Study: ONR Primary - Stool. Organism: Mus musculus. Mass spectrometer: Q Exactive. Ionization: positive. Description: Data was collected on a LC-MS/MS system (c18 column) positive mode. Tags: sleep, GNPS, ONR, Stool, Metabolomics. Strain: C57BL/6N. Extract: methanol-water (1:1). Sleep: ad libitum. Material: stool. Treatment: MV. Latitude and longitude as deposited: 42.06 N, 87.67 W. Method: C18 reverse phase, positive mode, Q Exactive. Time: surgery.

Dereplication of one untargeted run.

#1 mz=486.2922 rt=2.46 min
215.1390 <100%> C10H19N2O3+
70.0654 <57%> C4H8N+
185.0921 <21%> C8H13N2O3+
86.0965 <21%> C5H12N+
302.1700 <20%> C13H24N3O5+
157.0976 <16%> C7H13N2O2+
185.1285 <11%> C9H17N2O2+
157.1337 <10%> C8H17N2O+
72.0810 <10%> C4H10N+
284.1611 <6%> C13H22N3O4+
216.1418 <4%>
What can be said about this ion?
Likely formula C22H39N5O7 ([M+H]+, ion C22H40N5O7+). Likely class: Polypeptides.
Chance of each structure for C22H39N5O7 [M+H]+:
CC(C)CC(NC(=O)C(C)N)C(=O)NC(CO)C(=O)N1CCCC1C(=O)NC(C(=O)O)C(C)C (in silico) 0.06
CC(C)CC(N)C(=O)NC(C)C(=O)NC(CO)C(=O)N1CCCC1C(=O)NC(C(=O)O)C(C)C (in silico) 0.06
something else 0.88

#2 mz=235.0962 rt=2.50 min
175.0750 <100%> C11H11O2+ (loss of C2H4O2)
235.0964 <19%> C13H15O4+ (precursor)
189.0910 <18%> C12H13O2+ (loss of CH2O2)
129.0697 <16%> C10H9+
157.0650 <13%> C11H9O+ (loss of C2H6O3)
104.1070 <7%>
120.0810 <5%>
171.1169 <5%>
185.0597 <5%> C12H9O2+ (loss of CH6O2)
189.1278 <5%>
191.1060 <5%> C12H15O2+ (loss of CO2)
147.0807 <5%> C10H11O+ (loss of C3H4O3)
217.0853 <5%> C13H13O3+ (loss of H2O)
145.0649 <4%> C10H9O+ (loss of C3H6O3)
105.0701 <4%> C8H9+
Annotation?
The ion is C13H15O4+.

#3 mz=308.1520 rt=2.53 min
169.1223 <100%> C10H17O2+
85.0649 <69%> C5H9O+
133.1011 <65%> C10H13+
151.1117 <58%> C10H15O+
71.0494 <56%> C4H7O+
109.1012 <22%> C8H13+
291.1254 <20%> C13H23O5S+ (loss of NH3)
107.0854 <12%> C8H11+
91.0542 <12%> C7H7+
308.1517 <11%> C13H26NO5S+ (precursor)
81.0700 <10%> C6H9+
67.0545 <10%> C5H7+
187.1328 <10%> C10H19O3+
105.0699 <8%> C8H9+
122.0269 <7%> C3H8NO2S+
123.1167 <6%> C9H15+
93.0698 <5%> C7H9+
139.1117 <5%> C9H15O+
Best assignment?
The ion is C13H26NO5S+.

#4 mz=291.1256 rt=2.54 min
85.0649 <100%> C5H9O+
133.1010 <87%> C10H13+
71.0494 <86%> C4H7O+
151.1116 <63%> C10H15O+
169.1218 <38%> C10H17O2+
107.0854 <32%> C8H11+
67.0547 <29%> C5H7+
109.1009 <29%> C8H13+
81.0701 <24%> C6H9+
91.0542 <24%> C7H7+
267.0895 <21%>
105.0699 <20%> C8H9+
93.0698 <13%> C7H9+
85.0286 <8%> C4H5O2+
69.0702 <8%> C5H9+
69.0337 <7%> C4H5O+
123.1168 <7%> C9H15+
230.1745 <7%>
Best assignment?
The ion is C13H23O5S+. This ion alone may not settle the call.

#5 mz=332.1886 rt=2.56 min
150.0582 <100%> C5H12NO2S+
133.0317 <68%> C5H9O2S+
104.0528 <66%> C4H10NS+
81.0700 <27%> C6H9+
102.0548 <27%> C4H8NO2+
147.1167 <22%> C11H15+
56.0499 <21%> C3H6N+
173.1285 <17%>
105.0699 <16%> C8H9+
123.1166 <12%> C9H15+
86.0965 <11%>
121.1011 <10%> C9H13+
119.0859 <9%> C9H11+
332.1932 <8%>
67.0548 <8%> C5H7+
107.0858 <7%> C8H11+
91.0545 <6%> C7H7+
74.0604 <6%>
Best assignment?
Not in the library, but it fragments like 3-hydroxydecanoyl methionine (CCCCCCCC(O)CC(=O)NC(CCSC)C(=O)O) offset by +12.0000 = +C. Ion C16H30NO4S+, neutral C16H29NO4S. The formula is firmer than the structure.

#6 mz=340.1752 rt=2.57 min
85.0285 <100%> C4H5O2+
340.1755 <35%> C17H26NO6+ (precursor)
133.0647 <28%> C9H9O+
105.0699 <15%> C8H9+
161.0597 <13%> C10H9O2+
151.0752 <8%> C9H11O2+
235.0966 <8%> C13H15O4+
60.0813 <8%> C3H10N+
144.1018 <4%> C7H14NO2+
70.0655 <4%> C4H8N+
119.0489 <4%> C8H7O+
What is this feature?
The ion is C17H26NO6+. Likely class: Fatty Acyls.

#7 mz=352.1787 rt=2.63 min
213.1482 <100%> C12H21O3+
334.1675 <79%> C15H28NO5S+ (loss of H2O)
195.1375 <52%> C12H19O2+
162.0552 <40%> C9H8NO2+
177.1272 <31%> C12H17O+
81.0700 <28%> C6H9+
97.0648 <26%> C6H9O+
122.0269 <26%> C3H8NO2S+
72.0809 <23%> C4H10N+
316.1578 <23%> C15H26NO4S+ (loss of 2 H2O)
352.1799 <23%> C15H30NO6S+ (precursor)
120.0114 <21%> C3H6NO2S+
159.1172 <20%> C12H15+
112.1121 <19%> C7H14N+
67.0545 <19%> C5H7+
135.1168 <17%> C10H15+
95.0854 <17%> C7H11+
93.0698 <16%> C7H9+
Best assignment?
Likely formula C15H29NO6S ([M+H]+, ion C15H30NO6S+). Likely class: Carboxylic acids and derivatives.

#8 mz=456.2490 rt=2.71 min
206.1174 <100%> C12H16NO2+
294.2168 <60%> C16H28N3O2+
72.0810 <40%>
163.0389 <40%> C9H7O3+
456.2496 <35%> C25H34N3O5+ (precursor)
277.1908 <27%> C16H25N2O2+
70.0653 <10%>
223.1448 <9%>
222.1126 <9%>
86.0964 <7%>
107.0493 <6%>
295.2192 <6%>
147.0442 <5%>
310.2107 <5%>
207.1208 <4%>
What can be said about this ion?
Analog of Di-caffeoyl-spermidine (O=C(C=Cc1ccc(O)c(O)c1)NCCCCNCCCNC(=O)C=Cc1ccc(O)c(O)c1); mass difference -13.9793, +H2 -O. Formula C25H33N3O5, [M+H]+. The link is tentative.
